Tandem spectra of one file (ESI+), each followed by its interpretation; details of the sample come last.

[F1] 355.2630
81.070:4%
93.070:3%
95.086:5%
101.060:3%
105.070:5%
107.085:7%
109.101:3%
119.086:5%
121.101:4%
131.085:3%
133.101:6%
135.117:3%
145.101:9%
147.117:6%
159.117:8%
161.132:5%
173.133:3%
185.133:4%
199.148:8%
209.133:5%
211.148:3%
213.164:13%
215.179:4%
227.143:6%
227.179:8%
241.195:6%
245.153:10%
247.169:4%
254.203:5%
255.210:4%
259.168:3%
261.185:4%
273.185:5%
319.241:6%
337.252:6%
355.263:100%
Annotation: The ion is C24H35O2+. Likely class: Steroids and steroid derivatives. Possibly formed in the source. Elutes at 6.0 min.
Assigned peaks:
  355.263 precursor
  337.252 C24H33O+ (loss of H2O)
  319.241 C24H31+ (loss of 2 H2O)
  273.185 C18H25O2+ (loss of C6H10)
  261.185 C17H25O2+ (loss of C7H10)
  255.210 C19H27+
  254.203 C19H26+•
  247.169 C16H23O2+
  245.153 C16H21O2+
  241.195 C18H25+
  227.179 C17H23+
  227.143 C16H19O+
  215.179 C16H23+
  213.164 C16H21+
  211.148 C16H19+
  209.133 C16H17+
  199.148 C15H19+
  185.133 C14H17+
  173.133 C13H17+
  161.132 C12H17+
  159.117 C12H15+
  147.117 C11H15+
  145.101 C11H13+
  135.117 C10H15+
  133.101 C10H13+
  131.085 C10H11+
  121.101 C9H13+
  119.086 C9H11+
  109.101 C8H13+
  107.085 C8H11+
  105.070 C8H9+
  101.060 C5H9O2+
  95.086 C7H11+
  93.070 C7H9+
  81.070 C6H9+

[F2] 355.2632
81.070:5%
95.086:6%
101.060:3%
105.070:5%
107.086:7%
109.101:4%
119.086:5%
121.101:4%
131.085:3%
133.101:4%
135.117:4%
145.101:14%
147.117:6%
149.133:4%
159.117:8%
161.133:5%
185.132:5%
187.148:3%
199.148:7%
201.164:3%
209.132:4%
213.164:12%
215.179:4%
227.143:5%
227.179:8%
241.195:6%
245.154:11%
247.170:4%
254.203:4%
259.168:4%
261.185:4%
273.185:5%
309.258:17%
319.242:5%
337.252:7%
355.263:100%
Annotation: The ion is C24H35O2+. Likely class: Steroids and steroid derivatives. Elutes at 6.2 min.
Assigned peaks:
  355.263 precursor
  337.252 C24H33O+ (loss of H2O)
  319.242 C24H31+ (loss of 2 H2O)
  309.258 C23H33+ (loss of CH2O2)
  273.185 C18H25O2+ (loss of C6H10)
  261.185 C17H25O2+ (loss of C7H10)
  254.203 C19H26+•
  247.170 C16H23O2+
  245.154 C16H21O2+
  241.195 C18H25+
  227.179 C17H23+
  227.143 C16H19O+
  215.179 C16H23+
  213.164 C16H21+
  209.132 C16H17+
  201.164 C15H21+
  199.148 C15H19+
  187.148 C14H19+
  185.132 C14H17+
  161.133 C12H17+
  159.117 C12H15+
  149.133 C11H17+
  147.117 C11H15+
  145.101 C11H13+
  135.117 C10H15+
  133.101 C10H13+
  131.085 C10H11+
  121.101 C9H13+
  119.086 C9H11+
  109.101 C8H13+
  107.086 C8H11+
  105.070 C8H9+
  101.060 C5H9O2+
  95.086 C7H11+
  81.070 C6H9+

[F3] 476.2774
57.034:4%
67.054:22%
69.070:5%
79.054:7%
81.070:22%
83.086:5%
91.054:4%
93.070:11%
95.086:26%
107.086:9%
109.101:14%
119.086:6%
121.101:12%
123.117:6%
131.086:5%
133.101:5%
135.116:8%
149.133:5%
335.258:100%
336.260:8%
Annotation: [M+H]+ of LPE 18:3, C23H42NO7P (rule-based lipid annotation). Elutes at 6.1 min.
Assigned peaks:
  335.258 C21H35O3+
  149.133 C11H17+
  135.116 C10H15+
  133.101 C10H13+
  131.086 C10H11+
  123.117 C9H15+
  121.101 C9H13+
  119.086 C9H11+
  109.101 C8H13+
  107.086 C8H11+
  95.086 C7H11+
  93.070 C7H9+
  83.086 C6H11+
  81.070 C6H9+
  79.054 C6H7+
  69.070 C5H9+
  67.054 C5H7+
  57.034 C3H5O+

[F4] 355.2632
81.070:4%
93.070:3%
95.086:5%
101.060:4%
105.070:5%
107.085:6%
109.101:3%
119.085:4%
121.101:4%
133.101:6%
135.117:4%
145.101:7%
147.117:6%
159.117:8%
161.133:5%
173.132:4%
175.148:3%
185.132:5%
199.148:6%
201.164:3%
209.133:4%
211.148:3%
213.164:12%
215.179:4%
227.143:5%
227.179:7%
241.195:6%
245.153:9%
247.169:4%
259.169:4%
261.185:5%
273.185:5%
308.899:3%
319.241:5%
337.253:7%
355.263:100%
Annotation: The ion is C24H35O2+. Elutes at 6.3 min.
Assigned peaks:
  355.263 precursor
  337.253 C24H33O+ (loss of H2O)
  319.241 C24H31+ (loss of 2 H2O)
  273.185 C18H25O2+ (loss of C6H10)
  261.185 C17H25O2+ (loss of C7H10)
  259.169 C17H23O2+ (loss of C7H12)
  247.169 C16H23O2+
  245.153 C16H21O2+
  241.195 C18H25+
  227.179 C17H23+
  227.143 C16H19O+
  215.179 C16H23+
  213.164 C16H21+
  211.148 C16H19+
  209.133 C16H17+
  201.164 C15H21+
  199.148 C15H19+
  185.132 C14H17+
  175.148 C13H19+
  173.132 C13H17+
  161.133 C12H17+
  159.117 C12H15+
  147.117 C11H15+
  145.101 C11H13+
  135.117 C10H15+
  133.101 C10H13+
  121.101 C9H13+
  119.085 C9H11+
  109.101 C8H13+
  107.085 C8H11+
  105.070 C8H9+
  101.060 C5H9O2+
  95.086 C7H11+
  93.070 C7H9+
  81.070 C6H9+

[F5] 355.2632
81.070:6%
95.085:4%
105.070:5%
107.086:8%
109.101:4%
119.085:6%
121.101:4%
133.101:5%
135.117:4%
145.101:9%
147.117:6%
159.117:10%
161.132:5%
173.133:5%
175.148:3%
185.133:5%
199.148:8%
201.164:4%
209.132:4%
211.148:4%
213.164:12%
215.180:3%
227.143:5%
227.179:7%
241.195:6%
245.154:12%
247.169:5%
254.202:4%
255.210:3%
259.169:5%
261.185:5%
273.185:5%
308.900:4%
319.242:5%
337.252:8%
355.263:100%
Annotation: The ion is C24H35O2+. Likely class: Steroids and steroid derivatives. Possibly formed in the source. Elutes at 6.6 min.
Assigned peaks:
  355.263 precursor
  337.252 C24H33O+ (loss of H2O)
  319.242 C24H31+ (loss of 2 H2O)
  273.185 C18H25O2+ (loss of C6H10)
  261.185 C17H25O2+ (loss of C7H10)
  259.169 C17H23O2+ (loss of C7H12)
  255.210 C19H27+
  254.202 C19H26+•
  247.169 C16H23O2+
  245.154 C16H21O2+
  241.195 C18H25+
  227.179 C17H23+
  227.143 C16H19O+
  215.180 C16H23+
  213.164 C16H21+
  211.148 C16H19+
  209.132 C16H17+
  201.164 C15H21+
  199.148 C15H19+
  185.133 C14H17+
  175.148 C13H19+
  173.133 C13H17+
  161.132 C12H17+
  159.117 C12H15+
  147.117 C11H15+
  145.101 C11H13+
  135.117 C10H15+
  133.101 C10H13+
  121.101 C9H13+
  119.085 C9H11+
  109.101 C8H13+
  107.086 C8H11+
  105.070 C8H9+
  95.085 C7H11+
  81.070 C6H9+

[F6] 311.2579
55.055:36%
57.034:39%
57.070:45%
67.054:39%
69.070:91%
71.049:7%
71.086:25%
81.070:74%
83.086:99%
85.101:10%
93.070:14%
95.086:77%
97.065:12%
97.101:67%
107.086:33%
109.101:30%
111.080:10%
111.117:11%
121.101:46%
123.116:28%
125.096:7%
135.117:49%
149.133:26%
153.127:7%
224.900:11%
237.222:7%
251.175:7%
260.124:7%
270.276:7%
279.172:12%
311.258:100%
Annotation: The ion is C19H35O3+. Possibly formed in the source. Elutes at 6.4 min.
Assigned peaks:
  311.258 precursor
  237.222 C16H29O+ (loss of C3H6O2)
  153.127 C10H17O+
  149.133 C11H17+
  135.117 C10H15+
  125.096 C8H13O+
  123.116 C9H15+
  121.101 C9H13+
  111.117 C8H15+
  111.080 C7H11O+
  109.101 C8H13+
  107.086 C8H11+
  97.101 C7H13+
  97.065 C6H9O+
  95.086 C7H11+
  93.070 C7H9+
  85.101 C6H13+
  83.086 C6H11+
  81.070 C6H9+
  71.086 C5H11+
  71.049 C4H7O+
  69.070 C5H9+
  67.054 C5H7+
  57.070 C4H9+
  57.034 C3H5O+
  55.055 C4H7+

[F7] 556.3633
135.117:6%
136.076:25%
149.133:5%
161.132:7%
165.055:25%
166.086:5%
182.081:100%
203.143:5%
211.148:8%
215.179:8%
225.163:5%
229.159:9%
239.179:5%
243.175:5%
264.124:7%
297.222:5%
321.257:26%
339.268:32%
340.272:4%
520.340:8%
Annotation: Tyr-DCA, CC(CCC(=O)NC(Cc1ccc(O)cc1)C(=O)O)C1CCC2C3CCC4CC(O)CCC4(C)C3CC(O)C12C or a close isomer (C33H49NO6, [M+H]+). Likely class: Steroids and steroid derivatives. Elutes at 6.0 min.
Assigned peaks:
  339.268 C24H35O+
  321.257 C24H33+
  297.222 C21H29O+
  264.124 C14H18NO4+
  243.175 C17H23O+
  239.179 C18H23+
  229.159 C16H21O+
  225.163 C17H21+
  215.179 C16H23+
  211.148 C16H19+
  203.143 C14H19O+
  182.081 C9H12NO3+
  166.086 C9H12NO2+
  165.055 C9H9O3+
  161.132 C12H17+
  149.133 C11H17+
  136.076 C8H10NO+
  135.117 C10H15+
Possible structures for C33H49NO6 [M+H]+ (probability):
  Tyr-DCA, CC(CCC(=O)NC(Cc1ccc(O)cc1)C(=O)O)C1CCC2C3CCC4CC(O)CCC4(C)C3CC(O)C12C (43%)
  Tyr-CDCA, CC(CCC(=O)NC(Cc1ccc(O)cc1)C(=O)O)C1CCC2C3C(O)CC4CC(O)CCC4(C)C3CCC12C (8%)
  not listed (49%)

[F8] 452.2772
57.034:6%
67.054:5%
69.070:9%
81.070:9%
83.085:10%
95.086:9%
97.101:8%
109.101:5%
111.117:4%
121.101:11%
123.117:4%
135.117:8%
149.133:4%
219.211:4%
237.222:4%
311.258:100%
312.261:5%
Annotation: lysophosphatidylethanolamine; LPE 16:1; C21H42NO7P; [M+H]+. Elutes at 6.3 min.
Assigned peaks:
  311.258 C19H35O3+
  237.222 C16H29O+
  135.117 C10H15+
  123.117 C9H15+
  121.101 C9H13+
  111.117 C8H15+
  109.101 C8H13+
  97.101 C7H13+
  95.086 C7H11+
  83.085 C6H11+
  81.070 C6H9+
  69.070 C5H9+
  67.054 C5H7+
  57.034 C3H5O+

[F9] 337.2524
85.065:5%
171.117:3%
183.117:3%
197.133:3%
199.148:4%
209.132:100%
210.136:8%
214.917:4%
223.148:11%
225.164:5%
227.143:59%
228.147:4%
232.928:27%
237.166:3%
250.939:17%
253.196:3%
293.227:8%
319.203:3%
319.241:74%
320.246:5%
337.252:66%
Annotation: Best ion formula, uncertain: C24H33O+. Possibly formed in the source. Elutes at 5.8 min.
Assigned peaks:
  337.252 precursor
  319.241 C24H31+ (loss of H2O)
  293.227 C22H29+ (loss of C2H4O)
  227.143 C16H19O+
  225.164 C17H21+
  223.148 C17H19+
  209.132 C16H17+
  85.065 C5H9O+

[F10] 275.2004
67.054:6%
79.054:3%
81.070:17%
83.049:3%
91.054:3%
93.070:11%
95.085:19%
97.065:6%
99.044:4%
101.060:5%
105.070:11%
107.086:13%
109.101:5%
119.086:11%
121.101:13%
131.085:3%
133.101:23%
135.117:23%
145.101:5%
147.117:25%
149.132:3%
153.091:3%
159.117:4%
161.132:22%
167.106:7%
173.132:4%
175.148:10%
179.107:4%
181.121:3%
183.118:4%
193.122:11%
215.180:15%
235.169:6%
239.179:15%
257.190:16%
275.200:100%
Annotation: The ion is C18H27O2+. Elutes at 6.5 min.
Assigned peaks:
  275.200 precursor
  257.190 C18H25O+ (loss of H2O)
  239.179 C18H23+ (loss of 2 H2O)
  235.169 C15H23O2+ (loss of C3H4)
  215.180 C16H23+ (loss of C2H4O2)
  193.122 C12H17O2+ (loss of C6H10)
  181.121 C11H17O2+ (loss of C7H10)
  179.107 C11H15O2+ (loss of C7H12)
  175.148 C13H19+
  173.132 C13H17+
  167.106 C10H15O2+
  161.132 C12H17+
  159.117 C12H15+
  153.091 C9H13O2+
  149.132 C11H17+
  147.117 C11H15+
  145.101 C11H13+
  135.117 C10H15+
  133.101 C10H13+
  131.085 C10H11+
  121.101 C9H13+
  119.086 C9H11+
  109.101 C8H13+
  107.086 C8H11+
  105.070 C8H9+
  101.060 C5H9O2+
  99.044 C5H7O2+
  97.065 C6H9O+
  95.085 C7H11+
  93.070 C7H9+
  91.054 C7H7+
  83.049 C5H7O+
  81.070 C6H9+
  79.054 C6H7+
  67.054 C5H7+

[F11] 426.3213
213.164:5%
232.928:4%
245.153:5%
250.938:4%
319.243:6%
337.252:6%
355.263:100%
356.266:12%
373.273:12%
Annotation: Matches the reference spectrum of cholic acid. Formula C24H40O5, ion [M+NH4]+, structure C(C)(CCC(=O)O)C1CCC2C3C(O)CC4CC(O)CCC4(C)C3CC(O)C12C. Elutes at 5.9 min.
Assigned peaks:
  355.263 C24H35O2+ (loss of H9NO3)
  337.252 C24H33O+ (loss of H11NO4)
  213.164 C16H21+

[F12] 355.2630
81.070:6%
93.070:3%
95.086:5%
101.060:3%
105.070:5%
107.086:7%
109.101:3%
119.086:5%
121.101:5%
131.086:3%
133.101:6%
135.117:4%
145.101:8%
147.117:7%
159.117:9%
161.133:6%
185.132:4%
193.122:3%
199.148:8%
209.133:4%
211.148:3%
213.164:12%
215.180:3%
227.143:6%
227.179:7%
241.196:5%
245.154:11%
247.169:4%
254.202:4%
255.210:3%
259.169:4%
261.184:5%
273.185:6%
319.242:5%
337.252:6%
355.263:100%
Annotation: The ion is C24H35O2+. Elutes at 5.8 min.
Assigned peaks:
  355.263 precursor
  337.252 C24H33O+ (loss of H2O)
  319.242 C24H31+ (loss of 2 H2O)
  273.185 C18H25O2+ (loss of C6H10)
  261.184 C17H25O2+ (loss of C7H10)
  259.169 C17H23O2+ (loss of C7H12)
  255.210 C19H27+
  254.202 C19H26+•
  247.169 C16H23O2+
  245.154 C16H21O2+
  241.196 C18H25+
  227.179 C17H23+
  227.143 C16H19O+
  215.180 C16H23+
  213.164 C16H21+
  211.148 C16H19+
  209.133 C16H17+
  199.148 C15H19+
  193.122 C12H17O2+
  185.132 C14H17+
  161.133 C12H17+
  159.117 C12H15+
  147.117 C11H15+
  145.101 C11H13+
  135.117 C10H15+
  133.101 C10H13+
  131.086 C10H11+
  121.101 C9H13+
  119.086 C9H11+
  109.101 C8H13+
  107.086 C8H11+
  105.070 C8H9+
  101.060 C5H9O2+
  95.086 C7H11+
  93.070 C7H9+
  81.070 C6H9+

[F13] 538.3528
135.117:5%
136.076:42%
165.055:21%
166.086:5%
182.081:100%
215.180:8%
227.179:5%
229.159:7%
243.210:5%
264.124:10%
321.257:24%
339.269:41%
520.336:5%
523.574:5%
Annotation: The ion is C33H48NO5+. Elutes at 6.0 min.
Assigned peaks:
  339.269 C24H35O+
  321.257 C24H33+
  264.124 C14H18NO4+
  243.210 C18H27+
  229.159 C16H21O+
  227.179 C17H23+
  215.180 C16H23+
  182.081 C9H12NO3+
  166.086 C9H12NO2+
  165.055 C9H9O3+
  136.076 C8H10NO+
  135.117 C10H15+

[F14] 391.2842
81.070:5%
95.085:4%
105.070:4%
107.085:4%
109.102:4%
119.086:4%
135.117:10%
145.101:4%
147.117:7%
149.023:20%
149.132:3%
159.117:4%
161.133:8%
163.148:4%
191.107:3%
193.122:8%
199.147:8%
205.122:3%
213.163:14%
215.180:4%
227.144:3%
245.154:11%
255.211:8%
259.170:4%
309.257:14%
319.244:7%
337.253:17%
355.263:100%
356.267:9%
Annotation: The ion is C24H39O4+. Elutes at 5.6 min.
Assigned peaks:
  355.263 C24H35O2+ (loss of 2 H2O)
  337.253 C24H33O+ (loss of 3 H2O)
  309.257 C23H33+ (loss of CH6O4)
  259.170 C17H23O2+
  255.211 C19H27+
  245.154 C16H21O2+
  215.180 C16H23+
  213.163 C16H21+
  199.147 C15H19+
  193.122 C12H17O2+
  163.148 C12H19+
  161.133 C12H17+
  159.117 C12H15+
  149.023 C8H5O3+
  147.117 C11H15+
  145.101 C11H13+
  135.117 C10H15+
  105.070 C8H9+
  81.070 C6H9+

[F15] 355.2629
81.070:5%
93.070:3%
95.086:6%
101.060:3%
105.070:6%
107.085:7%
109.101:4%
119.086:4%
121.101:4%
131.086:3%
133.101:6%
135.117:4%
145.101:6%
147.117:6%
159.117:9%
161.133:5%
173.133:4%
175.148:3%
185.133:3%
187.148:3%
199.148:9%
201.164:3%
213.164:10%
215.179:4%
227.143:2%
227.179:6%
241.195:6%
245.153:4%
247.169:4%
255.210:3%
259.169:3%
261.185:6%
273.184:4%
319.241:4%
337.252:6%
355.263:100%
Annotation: The ion is C24H35O2+. Likely class: Steroids and steroid derivatives. Possibly formed in the source. Elutes at 6.4 min.
Assigned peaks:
  355.263 precursor
  337.252 C24H33O+ (loss of H2O)
  319.241 C24H31+ (loss of 2 H2O)
  273.184 C18H25O2+ (loss of C6H10)
  261.185 C17H25O2+ (loss of C7H10)
  259.169 C17H23O2+ (loss of C7H12)
  255.210 C19H27+
  247.169 C16H23O2+
  245.153 C16H21O2+
  241.195 C18H25+
  227.179 C17H23+
  227.143 C16H19O+
  215.179 C16H23+
  213.164 C16H21+
  201.164 C15H21+
  199.148 C15H19+
  187.148 C14H19+
  185.133 C14H17+
  175.148 C13H19+
  173.133 C13H17+
  161.133 C12H17+
  159.117 C12H15+
  147.117 C11H15+
  145.101 C11H13+
  135.117 C10H15+
  133.101 C10H13+
  131.086 C10H11+
  121.101 C9H13+
  119.086 C9H11+
  109.101 C8H13+
  107.085 C8H11+
  105.070 C8H9+
  101.060 C5H9O2+
  95.086 C7H11+
  93.070 C7H9+
  81.070 C6H9+

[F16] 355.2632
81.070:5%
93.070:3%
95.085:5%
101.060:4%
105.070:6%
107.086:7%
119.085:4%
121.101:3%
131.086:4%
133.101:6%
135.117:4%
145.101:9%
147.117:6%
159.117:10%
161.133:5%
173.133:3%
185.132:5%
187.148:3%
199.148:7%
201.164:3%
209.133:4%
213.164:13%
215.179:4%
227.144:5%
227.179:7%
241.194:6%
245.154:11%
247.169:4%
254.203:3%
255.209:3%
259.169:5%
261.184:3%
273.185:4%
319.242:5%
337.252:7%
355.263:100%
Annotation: The ion is C24H35O2+. Elutes at 6.1 min.
Assigned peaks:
  355.263 precursor
  337.252 C24H33O+ (loss of H2O)
  319.242 C24H31+ (loss of 2 H2O)
  273.185 C18H25O2+ (loss of C6H10)
  261.184 C17H25O2+ (loss of C7H10)
  259.169 C17H23O2+ (loss of C7H12)
  254.203 C19H26+•
  247.169 C16H23O2+
  245.154 C16H21O2+
  241.194 C18H25+
  227.179 C17H23+
  227.144 C16H19O+
  215.179 C16H23+
  213.164 C16H21+
  209.133 C16H17+
  201.164 C15H21+
  199.148 C15H19+
  187.148 C14H19+
  185.132 C14H17+
  173.133 C13H17+
  161.133 C12H17+
  159.117 C12H15+
  147.117 C11H15+
  145.101 C11H13+
  135.117 C10H15+
  133.101 C10H13+
  131.086 C10H11+
  121.101 C9H13+
  119.085 C9H11+
  107.086 C8H11+
  105.070 C8H9+
  101.060 C5H9O2+
  95.085 C7H11+
  93.070 C7H9+
  81.070 C6H9+

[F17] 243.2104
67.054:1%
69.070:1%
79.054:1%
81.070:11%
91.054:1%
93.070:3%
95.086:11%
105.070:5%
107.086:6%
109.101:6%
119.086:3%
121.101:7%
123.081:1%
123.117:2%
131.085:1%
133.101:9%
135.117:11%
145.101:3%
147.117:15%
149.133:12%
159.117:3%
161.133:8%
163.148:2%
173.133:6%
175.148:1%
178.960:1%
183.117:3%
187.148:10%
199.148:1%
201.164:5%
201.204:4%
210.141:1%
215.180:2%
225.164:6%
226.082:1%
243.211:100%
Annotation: The ion is C18H27+. Elutes at 6.7 min.
Assigned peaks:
  243.211 precursor
  215.180 C16H23+ (loss of C2H4)
  201.164 C15H21+ (loss of C3H6)
  199.148 C15H19+ (loss of C3H8)
  187.148 C14H19+ (loss of C4H8)
  175.148 C13H19+ (loss of C5H8)
  173.133 C13H17+ (loss of C5H10)
  163.148 C12H19+ (loss of C6H8)
  161.133 C12H17+ (loss of C6H10)
  159.117 C12H15+ (loss of C6H12)
  149.133 C11H17+ (loss of C7H10)
  147.117 C11H15+ (loss of C7H12)
  145.101 C11H13+ (loss of C7H14)
  135.117 C10H15+
  133.101 C10H13+
  131.085 C10H11+
  123.117 C9H15+
  121.101 C9H13+
  119.086 C9H11+
  109.101 C8H13+
  107.086 C8H11+
  105.070 C8H9+
  95.086 C7H11+
  93.070 C7H9+
  91.054 C7H7+
  81.070 C6H9+
  79.054 C6H7+
  67.054 C5H7+

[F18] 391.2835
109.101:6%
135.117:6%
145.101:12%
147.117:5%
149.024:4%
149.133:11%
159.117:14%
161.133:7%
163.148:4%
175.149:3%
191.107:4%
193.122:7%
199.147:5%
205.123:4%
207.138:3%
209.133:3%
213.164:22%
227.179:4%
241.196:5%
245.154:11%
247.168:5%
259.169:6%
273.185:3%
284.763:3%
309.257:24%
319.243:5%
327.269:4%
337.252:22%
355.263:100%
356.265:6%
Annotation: The ion is C24H39O4+. Elutes at 5.7 min.
Assigned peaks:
  355.263 C24H35O2+ (loss of 2 H2O)
  337.252 C24H33O+ (loss of 3 H2O)
  319.243 C24H31+ (loss of H8O4)
  309.257 C23H33+ (loss of CH6O4)
  259.169 C17H23O2+
  247.168 C16H23O2+
  245.154 C16H21O2+
  241.196 C18H25+
  213.164 C16H21+
  193.122 C12H17O2+
  191.107 C12H15O2+
  163.148 C12H19+
  161.133 C12H17+
  159.117 C12H15+
  149.133 C11H17+
  147.117 C11H15+
  145.101 C11H13+
  135.117 C10H15+
  109.101 C8H13+

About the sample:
Species named by the depositors: Mammalia
Instrument: Q Exactive
Extract: 50% methanol
Method: LC-MS/MS, Q Exactive, DDA
Material: in vitro digested food
Data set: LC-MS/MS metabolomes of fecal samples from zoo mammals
